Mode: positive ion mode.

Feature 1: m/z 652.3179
87.044 = 36.7 [C4H7O2+] | 89.059 = 6.1 [C4H9O2+] | 101.059 = 12.3 [C5H9O2+]
105.055 = 4.0 [C4H9O3+] | 119.070 = 10.9 [C5H11O3+] | 133.086 = 3.4
155.070 = 100.0 [C8H11O3+] | 173.081 = 19.4 [C8H13O4+] | 205.108 = 8.5 [C9H17O5+]
241.108 = 12.0 [C12H17O5+] | 259.118 = 31.3 [C12H19O6+] | 291.145 = 9.1 [C13H23O7+]
345.156 = 24.5 [C16H25O8+] | 377.183 = 12.0 | 431.193 = 6.8 [C20H31O10+]
463.218 = 7.3 [C21H35O11+ loss of C8H15NO4]
Interpretation: C29H50NO15+; most likely C29H46O15 as [M+NH4]+. No structure assigned. Likely class: Carboxylic acids and derivatives. Retention 548 s.
Candidates for C29H46O15 [M+NH4]+, with the chance of each: 15% COC(=O)CC(C)OC(=O)CC(C)OC(=O)CC(C)OC(=O)CC(C)OC(=O)CC(C)OC(=O)CC(C)OC(=O)CC(C)O (in silico); 85% not listed

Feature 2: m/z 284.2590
56.049 = 15.9 [C3H6N+] | 57.070 = 21.2 [C4H9+] | 67.054 = 48.7 [C5H7+]
68.971 = 4.1 | 69.070 = 40.3 [C5H9+] | 74.024 = 10.4 [C2H4NO2+]
79.054 = 4.1 [C6H7+] | 81.070 = 61.2 [C6H9+] | 83.085 = 35.7 [C6H11+]
84.081 = 5.3 [C5H10N+] | 95.085 = 80.7 [C7H11+ loss of C10H23NO2] | 97.101 = 15.0 [C7H13+ loss of C10H21NO2]
109.101 = 38.9 [C8H13+ loss of C9H21NO2] | 123.117 = 13.1 [C9H15+ loss of C8H19NO2] | 124.158 = 4.4
210.884 = 5.6 | 238.254 = 100.0 [C16H32N+ loss of CH2O2] | 238.280 = 6.7
284.262 = 8.6
Interpretation: C17H34NO2+; most likely C17H33NO2 as [M+H]+. No structure assigned. Retention 547 s.
Candidates for C17H33NO2 [M+H]+, with the chance of each: 9% CCCCCCCCCCCC1CCCC(C(=O)O)N1 (in silico); 8% CCCCCCC=CCCCCCCCC(N)C(=O)O (in silico); 8% 5-dodecylpyrrolidine-2-carboxylic acid, CCCCCCCCCCCCC1CCC(C(=O)O)N1; 75% not listed

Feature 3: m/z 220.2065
55.934 = 5.1 | 67.054 = 1.0 [C5H7+ loss of C10H19N] | 93.057 = 24.3 [C6H7N+•]
94.065 = 14.5 [C6H8N+ loss of C9H18] | 96.896 = 1.0 | 96.961 = 3.7
106.065 = 6.9 [C7H8N+ loss of C8H18] | 107.073 = 1.0 | 114.972 = 1.3
128.951 = 6.0 | 134.097 = 1.1 [C9H12N+ loss of C6H14] | 137.923 = 1.6
155.933 = 1.5 | 158.945 = 1.1 | 220.206 = 100.0 [precursor]
Interpretation: The ion is C15H26N+. Likely class: Pyridines and derivatives. Retention 544 s.

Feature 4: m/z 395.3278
69.070 = 13.2 [C5H9+] | 70.065 = 27.7 [C4H8N+] | 79.081 = 3.5
84.081 = 22.0 [C5H10N+] | 86.097 = 8.4 [C5H12N+] | 89.060 = 10.6
101.141 = 4.1 | 115.087 = 100.0 [C5H11N2O+] | 133.086 = 5.3
151.097 = 15.2 | 209.087 = 3.6
Interpretation: C23H43N2O3+; most likely C23H42N2O3 as [M+H]+. No structure assigned. Likely class: Carboxylic acids and derivatives. Retention 547 s.

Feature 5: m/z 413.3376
70.065 = 35.3 [C4H8N+] | 115.087 = 100.0 [C5H11N2O+] | 116.071 = 11.7 [C5H10NO2+]
Interpretation: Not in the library, but it fragments like FA 16:1 amide of ornithine offset by +44.0262 = +C2H4O. So [M+H]+ of C23H44N2O4. Retention 547 s.

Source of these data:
Species: Burkholderia
Acquired on: Orbitrap ID-X
Preparation in this study: Culture extracts made by butanol extraction, XAD resin adsorption or methanol pellet extraction; non-targeted LC-MS/MS on an Orbitrap ID-X.
Extract: methanol pellet extraction
Method: Orbitrap ID-X LC-MS/MS
Medium: M20
Project: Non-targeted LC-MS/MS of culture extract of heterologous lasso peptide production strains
